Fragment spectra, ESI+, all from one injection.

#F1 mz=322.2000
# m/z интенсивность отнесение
83.050 3
151.039 3
173.096 3
202.085 7
225.127 3
243.138 5 C16H19O2+
251.179 3
261.148 4
286.179 23 C18H24NO2+
287.183 3
304.189 100 C18H26NO3+
305.193 13
ID: The ion is C18H28NO4+. Confidence 0.98. Elutes at 9.1 min.

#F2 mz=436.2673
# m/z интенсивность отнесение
72.081 43 C4H10N+
114.091 44 C6H12NO+
117.070 7 C9H9+
118.086 12 C5H12NO2+
131.085 85 C10H11+
133.028 73 C8H5O2+
142.086 16 C7H12NO2+
145.101 28 C11H13+
149.059 24 C9H9O2+
159.080 9 C11H11O+
160.096 18 C7H14NO3+
161.059 31 C10H9O2+
163.075 7 C10H11O2+
173.096 7 C12H13O+
175.075 13 C11H11O2+
185.132 15 C14H17+
187.147 13 C14H19+
195.116 17 C15H15+
203.143 13 C14H19O+
213.127 29 C15H17O+
231.137 100 C15H19O2+
232.140 13
ID: Level 3: related to the [M+H]+ ion of Berkedrimane B, CC(=O)NC(C(=O)OC1CCC(C)(C)C2CC=C3C(=O)OCC3(O)C12C)C(C)C, with +C2H4 (+28.0313 Da). That gives C24H37NO6 ([M+H]+). Treat the relationship as a lead only. Elutes at 9.2 min.

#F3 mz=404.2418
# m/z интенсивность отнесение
69.070 5
81.070 7
86.097 21 C5H12N+
95.086 15
128.107 39 C7H14NO+
131.085 100 C10H11+
133.028 75 C8H5O2+
140.037 16
145.101 35 C11H13+
149.060 19 C9H9O2+
159.080 7 C11H11O+
161.059 28 C10H9O2+
165.054 15
175.074 7 C11H11O2+
185.132 7 C14H17+
187.148 6 C14H19+
195.117 13 C15H15+
203.144 5 C14H19O+
213.128 15 C15H17O+
231.137 56 C15H19O2+
344.102 5
372.097 13
ID: Level 3: related to the [M+H-H2O]+ ion of Berkedrimane B, CC(=O)NC(C(=O)OC1CCC(C)(C)C2CC=C3C(=O)OCC3(O)C12C)C(C)C, with +CH2 (+14.0157 Da). Ion formula C23H34NO5+. The link is tentative. Elutes at 9.2 min.

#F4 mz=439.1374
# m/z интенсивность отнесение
67.055 1
81.070 1
95.086 3 C7H11+
109.101 4 C8H13+
140.034 5
365.100 5 C21H17O6+
367.116 3 C21H19O6+
383.111 9 C21H19O7+
384.115 1
397.127 55 C22H21O7+
398.130 10
407.114 2 C23H19O7+
439.138 100 precursor
ID: Ion C24H23O8+, likely [M+H]+ of C24H22O8; structure open. Confidence 0.97. Elutes at 9.2 min.
Possible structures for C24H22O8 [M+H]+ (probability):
Kotanin, COc1cc(C)c2c(OC)cc(=O)oc2c1-c1c(OC)cc(C)c2c(OC)cc(=O)oc12: 30%
COc1cc2oc(=O)cc(OC)c2c(C)c1-c1c(OC)cc(C)c2c(OC)cc(=O)oc12: 4%
other: 66%

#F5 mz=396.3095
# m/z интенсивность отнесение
67.055 19 C5H7+
69.070 15 C5H9+
79.055 9 C6H7+
81.070 36 C6H9+
83.086 6 C6H11+
91.055 6 C7H7+
93.070 11 C7H9+
95.086 41 C7H11+
100.076 100 C5H10NO+
105.070 8 C8H9+
107.086 10 C8H11+
109.101 16 C8H13+
118.086 7 C5H12NO2+
121.101 15 C9H13+
123.117 4
133.101 8 C10H13+
135.117 8 C10H15+
145.101 7 C11H13+
147.117 7 C11H15+
149.132 9 C11H17+
261.221 13 C18H29O+
378.264 11
ID: The ion is C23H42NO4+. Confidence 1.00. Elutes at 9.3 min.

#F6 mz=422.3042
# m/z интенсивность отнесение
81.070 17 C6H9+
83.086 9 C6H11+
95.086 10 C7H11+
105.070 10 C8H9+
107.086 10 C8H11+
109.101 10 C8H13+
119.085 8 C9H11+
121.101 8 C9H13+
123.117 7 C9H15+
130.065 69 C9H8N+
131.086 19 C10H11+
133.101 18 C10H13+
144.080 71 C10H10N+
145.101 19 C11H13+
146.060 43 C9H8NO+
159.117 20 C12H15+
163.148 9 C12H19+
187.148 8 C14H19+
201.165 8
386.285 8 C28H36N+
404.294 100 C28H38NO+
405.297 22
ID: The ion is C28H40NO2+. Confidence 0.99. Elutes at 9.4 min.

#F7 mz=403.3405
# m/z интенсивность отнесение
55.055 8 C4H7+
67.055 56 C5H7+
69.070 12 C5H9+
81.070 92 C6H9+
83.086 10 C6H11+
93.070 12 C7H9+
95.086 100 C7H11+
97.101 9 C7H13+
107.086 9 C8H11+
109.101 40 C8H13+
119.086 9 C9H11+
121.101 30 C9H13+
123.117 34 C9H15+
130.065 9
135.117 9 C10H15+
137.132 11 C10H17+
140.037 13
149.132 16 C11H17+
151.113 10 C10H15O+
187.148 9 C14H19+
331.298 10
349.309 28 C23H41O2+
ID: Ion C23H47O5+, likely [M+H]+ of C23H46O5; structure open. Confidence 0.92. Elutes at 9.4 min.

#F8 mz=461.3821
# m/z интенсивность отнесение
57.070 24 C4H9+
67.055 50 C5H7+
69.070 35 C5H9+
79.055 16 C6H7+
81.070 98 C6H9+
83.086 31 C6H11+
93.070 32 C7H9+
95.086 100 C7H11+
97.101 21 C7H13+
105.070 19 C8H9+
107.085 34 C8H11+
109.101 56 C8H13+
121.101 56 C9H13+
123.117 26 C9H15+
133.101 17 C10H13+
135.116 41 C10H15+
147.117 16 C11H15+
149.132 36 C11H17+
159.117 16 C12H15+
161.132 22 C12H17+
163.148 23 C12H19+
389.341 47 C26H45O2+
ID: Ion C26H53O6+, likely [M+H]+ of C26H52O6; structure open. Confidence 0.94. Elutes at 9.4 min.
Possible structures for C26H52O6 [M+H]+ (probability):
CCCCCCCCCC(O)C(O)CCC(O)C(O)CCCCCCCCCCC(=O)O (in silico): 9%
2,16,17,21-tetrahydroxyhexacosanoic acid, CCCCCC(O)CCCC(O)C(O)CCCCCCCCCCCCCC(O)C(=O)O: 5%
other: 86%

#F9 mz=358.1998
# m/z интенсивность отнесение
57.071 33 C4H9+
67.055 29 C5H7+
79.055 19 C6H7+
81.070 34 C6H9+
85.065 17 C5H9O+
93.070 17 C7H9+
95.086 28 C7H11+
107.085 24 C8H11+
109.101 27 C8H13+
121.065 100 C8H9O+
125.096 22 C8H13O+
131.049 97 C9H7O+
135.116 23 C10H15+
137.096 46 C9H13O+
149.132 19 C11H17+
159.116 23 C12H15+
163.075 55 C10H11O2+
175.147 22 C13H19+
177.127 29 C12H17O+
207.101 72 C12H15O3+
259.205 19 C18H27O+
277.216 39
ID: The ion is C21H28NO4+. Confidence 0.94. Elutes at 9.4 min.

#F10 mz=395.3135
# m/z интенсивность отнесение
57.070 15 C4H9+
67.055 41 C5H7+
69.070 43 C5H9+
79.055 12 C6H7+
81.070 57 C6H9+
83.086 14 C6H11+
93.070 28 C7H9+
95.086 57 C7H11+
100.076 14
105.070 12 C8H9+
107.086 32 C8H11+
109.101 29 C8H13+
119.085 14 C9H11+
121.101 100 C9H13+
131.085 11 C10H11+
133.101 32 C10H13+
149.132 13 C11H17+
159.117 11 C12H15+
161.132 16 C12H17+
342.057 48
359.293 27 C24H39O2+
377.303 27 C24H41O3+
ID: The ion is C24H43O4+. Confidence 1.00. Elutes at 9.5 min.

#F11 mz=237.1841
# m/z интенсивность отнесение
59.050 22 C3H7O+
67.055 16 C5H7+
81.070 72 C6H9+
83.050 16 C5H7O+
87.044 20 C4H7O2+
89.060 20
93.070 21 C7H9+
95.080 15
95.086 100 C7H11+
105.070 18 C8H9+
107.086 25 C8H11+
109.101 21 C8H13+
121.101 20 C9H13+
164.966 16
173.132 20 C13H17+
191.142 24 C13H19O+
201.163 23 C15H21+
219.174 28 C15H23O+
ID: The ion is C15H25O2+. Confidence 1.00. Elutes at 9.5 min.

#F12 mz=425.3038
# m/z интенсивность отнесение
57.071 14 C4H9+
67.055 43 C5H7+
69.070 55 C5H9+
81.070 92 C6H9+
83.086 37 C6H11+
93.070 19 C7H9+
95.086 100 C7H11+
97.101 25 C7H13+
107.086 30 C8H11+
109.101 81 C8H13+
121.101 31 C9H13+
123.117 41 C9H15+
133.101 20 C10H13+
135.116 30 C10H15+
147.116 16 C11H15+
149.132 20 C11H17+
161.132 19 C12H17+
163.148 15 C12H19+
203.179 31
380.219 20
407.294 25 C28H39O2+
425.303 14 precursor
ID: Level 3: related to the [M+H]+ ion of Ergosterol peroxide, CC(C)C(C)C=CC(C)C1CCC2C1(C)CCC1C23C=CC2(CC(O)CCC12C)OO3, with -H4 (-4.0313 Da). Formula C28H40O3, [M+H]+. Treat the relationship as a lead only. Elutes at 9.5 min.

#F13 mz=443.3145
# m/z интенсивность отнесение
67.055 34 C5H7+
69.070 62 C5H9+
81.070 81 C6H9+
83.086 31 C6H11+
93.070 30 C7H9+
95.086 100 C7H11+
97.101 14 C7H13+
105.070 20 C8H9+
107.086 46 C8H11+
109.101 83 C8H13+
119.086 22 C9H11+
121.101 46 C9H13+
123.117 27 C9H15+
133.101 24 C10H13+
135.117 36 C10H15+
147.117 26 C11H15+
149.132 30 C11H17+
161.132 27 C12H17+
163.147 31 C12H19+
203.179 30
407.295 32 C28H39O2+
425.303 22
ID: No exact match. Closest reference: Ergosterol peroxide, CC(C)C(C)C=CC(C)C1CCC2C1(C)CCC1C23C=CC2(CC(O)CCC12C)OO3 ([M+H]+ 429.3363), shifted by +13.9793 (+O -H2). Formula C28H42O4, [M+H]+. Reads as CH2 oxidized to a carbonyl. The link is tentative. Elutes at 9.5 min.

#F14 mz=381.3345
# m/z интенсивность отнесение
57.070 12 C4H9+
67.055 50 C5H7+
69.070 20 C5H9+
71.086 6 C5H11+
81.070 100 C6H9+
83.086 19 C6H11+
93.070 7 C7H9+
95.086 85 C7H11+
97.101 16 C7H13+
105.070 6 C8H9+
107.086 13 C8H11+
109.101 55 C8H13+
121.101 21 C9H13+
123.117 33 C9H15+
133.101 7 C10H13+
135.116 20 C10H15+
137.132 6 C10H17+
147.117 7 C11H15+
173.132 7 C13H17+
318.087 24
345.313 12
363.324 22 C24H43O2+
ID: The ion is C24H45O3+. Class: Fatty Acyls. Confidence 0.99. Elutes at 9.6 min.

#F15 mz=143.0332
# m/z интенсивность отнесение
55.055 21 C4H7+
56.965 3
60.045 3
67.055 3
69.034 6 C4H5O+
69.045 16
70.013 12
71.050 5
75.026 3
79.018 39 C5H3O+
83.086 18
85.029 3
85.065 14
88.023 17
97.029 23 C5H5O2+
97.065 5
97.101 24
98.060 6
101.055 4
107.085 3
125.023 100 C6H5O3+
143.034 75 precursor
ID: Ion C6H7O4+, likely [M+H]+ of C6H6O4; structure open. Confidence 0.97. Elutes at 9.6 min.
Possible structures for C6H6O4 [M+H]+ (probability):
5-hydroxymethyl-2-furancarboxylic acid, O=C(O)c1ccc(CO)o1: 35%
other: 65%

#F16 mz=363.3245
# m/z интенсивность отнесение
55.055 7 C4H7+
57.070 9 C4H9+
67.055 59 C5H7+
69.070 16 C5H9+
75.027 8
79.055 11 C6H7+
81.070 96 C6H9+
83.086 17 C6H11+
93.070 10 C7H9+
95.086 100 C7H11+
97.102 18 C7H13+
107.086 7 C8H11+
109.101 65 C8H13+
121.101 16 C9H13+
123.117 24 C9H15+
135.116 12 C10H15+
137.132 10 C10H17+
151.148 7 C11H19+
286.220 7
304.230 11
345.314 12 C24H41O+
363.325 24 precursor
ID: The ion is C24H43O2+. Confidence 1.00. Co-elutes with F14, which gives this ion as a fragment: possibly formed in the source. Elutes at 9.6 min.

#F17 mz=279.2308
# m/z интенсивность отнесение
67.055 71 C5H7+
69.070 7 C5H9+
79.054 10 C6H7+
81.070 100 C6H9+
93.070 10 C7H9+
95.086 87 C7H11+
107.085 8 C8H11+
109.101 33 C8H13+
121.101 10 C9H13+
123.117 20 C9H15+
131.085 6 C10H11+
133.100 5 C10H13+
135.117 10 C10H15+
137.132 12 C10H17+
149.023 52
149.132 6 C11H17+
159.116 6
163.148 4 C12H19+
173.132 8
177.127 5 C12H17O+
187.147 6
279.231 10 precursor
ID: The ion is C18H31O2+. Class: Fatty Acyls. Confidence 1.00. Elutes at 9.6 min.

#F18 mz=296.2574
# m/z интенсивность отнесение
67.055 77 C5H7+
69.070 13 C5H9+
79.055 15 C6H7+
81.070 100 C6H9+
93.070 14 C7H9+
95.086 86 C7H11+
107.085 17 C8H11+
109.101 37 C8H13+
121.101 15 C9H13+
123.116 15 C9H15+
131.085 10 C10H11+
133.100 10 C10H13+
135.116 16 C10H15+
137.096 11 C9H13O+
137.132 9 C10H17+
147.117 10 C11H15+
149.132 14 C11H17+
159.117 10 C12H15+
173.132 12
177.127 10
261.222 10 C18H29O+
277.215 11
ID: The ion is C18H34NO2+. Confidence 1.00. Elutes at 9.6 min.

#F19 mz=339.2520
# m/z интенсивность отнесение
55.055 19 C4H7+
57.071 46
67.055 33 C5H7+
79.055 27 C6H7+
81.070 36 C6H9+
83.086 17 C6H11+
85.065 21
91.054 17 C7H7+
93.070 40 C7H9+
97.101 60 C7H13+
107.049 18
107.086 50 C8H11+
109.101 21 C8H13+
121.101 21 C9H13+
125.096 73 C8H13O+
133.101 21 C10H13+
147.117 25 C11H15+
149.095 30 C10H13O+
173.131 25 C13H17+
175.111 21
191.142 45 C13H19O+
275.200 100 C18H27O2+
ID: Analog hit: FA 18:2;O3 | [M+H-H2O]+ | delta +28.0313 | +C2H4. Ion formula C20H35O4+. The link is tentative. Elutes at 9.7 min.

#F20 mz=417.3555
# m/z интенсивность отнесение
57.070 8 C4H9+
67.055 49 C5H7+
69.070 17 C5H9+
71.086 8 C5H11+
81.070 91 C6H9+
83.086 23 C6H11+
93.070 11 C7H9+
95.086 100 C7H11+
97.101 16 C7H13+
107.086 10 C8H11+
109.101 64 C8H13+
121.101 17 C9H13+
123.117 31 C9H15+
133.101 11 C10H13+
135.117 12 C10H15+
137.132 12 C10H17+
147.116 8 C11H15+
149.132 10 C11H17+
175.147 8 C13H19+
345.314 21 C24H41O+
363.324 40 C24H43O2+
364.328 9
ID: Ion C24H49O5+, likely [M+H]+ of C24H48O5; structure open. Confidence 0.82. Elutes at 9.7 min.

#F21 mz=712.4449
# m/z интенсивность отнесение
55.018 13 C3H3O+
55.055 10 C4H7+
69.034 29 C4H5O+
69.070 8 C5H9+
79.055 5 C6H7+
81.034 8 C5H5O+
83.049 16 C5H7O+
85.029 5 C4H5O2+
97.101 25 C7H13+
111.044 26 C6H7O2+
125.096 73 C8H13O+
129.054 37 C6H9O3+
143.106 18 C8H15O2+
147.065 15 C6H11O4+
165.075 5 C6H13O5+
235.131 7
253.143 6 C14H21O4+
271.153 100 C14H23O5+
272.156 8
289.164 10 C14H25O6+
368.260 3
395.240 7
ID: Ion C34H66NO14+, likely [M+NH4]+ of C34H62O14; structure open. Confidence 1.00. Elutes at 9.8 min.

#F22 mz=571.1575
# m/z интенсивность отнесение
227.201 12
272.067 59 C15H12O5+•
285.075 23 C16H13O5+
299.092 9 C17H15O5+
442.104 14 C26H18O7+•
470.100 13 C27H18O8+•
471.105 12 C27H19O8+
472.114 19 C27H20O8+•
473.116 4
498.093 52 C28H18O9+•
499.100 15 C28H19O9+
508.113 3
511.139 4 C30H23O8+
513.116 3 C29H21O9+
514.124 11 C29H22O9+•
524.108 18 C30H20O9+•
525.115 11 C30H21O9+
539.134 10 C31H23O9+
541.113 3 C30H21O10+
556.134 22 C31H24O10+•
557.135 5
571.159 100 precursor
ID: Ion C32H27O10+, likely [M+H]+ of C32H26O10; structure open. Confidence 0.99. Elutes at 9.8 min.
Possible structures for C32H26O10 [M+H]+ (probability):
Aurasperone A, COc1cc(OC)c2c(O)c3c(=O)cc(C)oc3c(-c3c(OC)cc4cc5oc(C)cc(=O)c5c(O)c4c3OC)c2c1: 10%
Rubasperone C, COc1cc(OC)c2c(c1)c(-c1c(OC)cc(OC)c3c(O)c4c(=O)cc(C)oc4cc13)c(O)c1c(=O)cc(C)oc12: 4%
Nigerone, COc1cc(OC)c2c(O)c3c(=O)cc(C)oc3c(-c3c4cc(OC)cc(OC)c4c(O)c4c(=O)cc(C)oc34)c2c1: 4%
COc1cc(OC)c2c(O)c3c(=O)cc(C)oc3cc2c1-c1c(OC)cc(OC)c2c(O)c3c(=O)cc(C)oc3cc12: 3%
other: 79%

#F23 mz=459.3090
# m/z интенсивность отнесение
57.071 4
69.070 28 C5H9+
79.054 5 C6H7+
81.070 100 C6H9+
83.086 16 C6H11+
93.070 18 C7H9+
95.086 18 C7H11+
105.070 5 C8H9+
107.086 29 C8H11+
109.101 16 C8H13+
121.065 5 C8H9O+
121.101 21 C9H13+
123.080 4
135.117 14 C10H15+
149.023 4
149.132 3
161.132 4
163.148 34 C12H19+
231.137 4
261.148 6 C16H21O3+
281.153 4
441.300 14 C28H41O4+
ID: The ion is C28H43O5+. Confidence 0.98. Elutes at 9.9 min.

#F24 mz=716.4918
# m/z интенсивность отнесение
67.055 20 C5H7+
69.070 25 C5H9+
81.070 74 C6H9+
93.070 40 C7H9+
95.086 79 C7H11+
105.070 24 C8H9+
107.086 54 C8H11+
109.101 100 C8H13+
119.085 32 C9H11+
121.101 51 C9H13+
123.117 35 C9H15+
133.101 33 C10H13+
135.117 48 C10H15+
147.116 44 C11H15+
149.132 40 C11H17+
159.117 18 C12H15+
161.132 33 C12H17+
189.163 18 C14H21+
201.163 22 C15H21+
203.179 62 C15H23+
215.179 16 C16H23+
217.195 20 C16H25+
ID: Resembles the [M+NH4]+ spectrum of a known compound (CC(CCC(O)C(C)(C)O)C1CCC2(C)C3CCC4C(C)(C(=O)OC5OC(CO)C(O)C(O)C5O)C(O)CC(O)C45CC35CCC12C, m/z 686.4474); the precursor differs by +C2H6. So [M+NH4]+ of C38H66O11. Treat the relationship as a lead only. Elutes at 9.9 min.

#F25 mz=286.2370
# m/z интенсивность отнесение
57.071 27 C4H9+
69.070 3
75.026 7
81.070 2
85.065 18 C5H9O+
93.037 3
95.086 3
107.085 4
109.101 10 C8H13+
135.116 16 C10H15+
191.179 25 C14H23+
192.183 2
208.176 4
209.189 100 C14H25O+
210.193 8
237.184 2
255.194 7 C15H27O3+
269.044 7
272.067 6
ID: Ion C16H32NO3+, likely [M+NH4]+ of C16H28O3; structure open. Confidence 0.93. Elutes at 9.9 min.

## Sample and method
The study covers: Bacteria, Fungi
Instrument: Q Exactive Plus
Setting: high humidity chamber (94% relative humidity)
Material: building material coupon swab
Title: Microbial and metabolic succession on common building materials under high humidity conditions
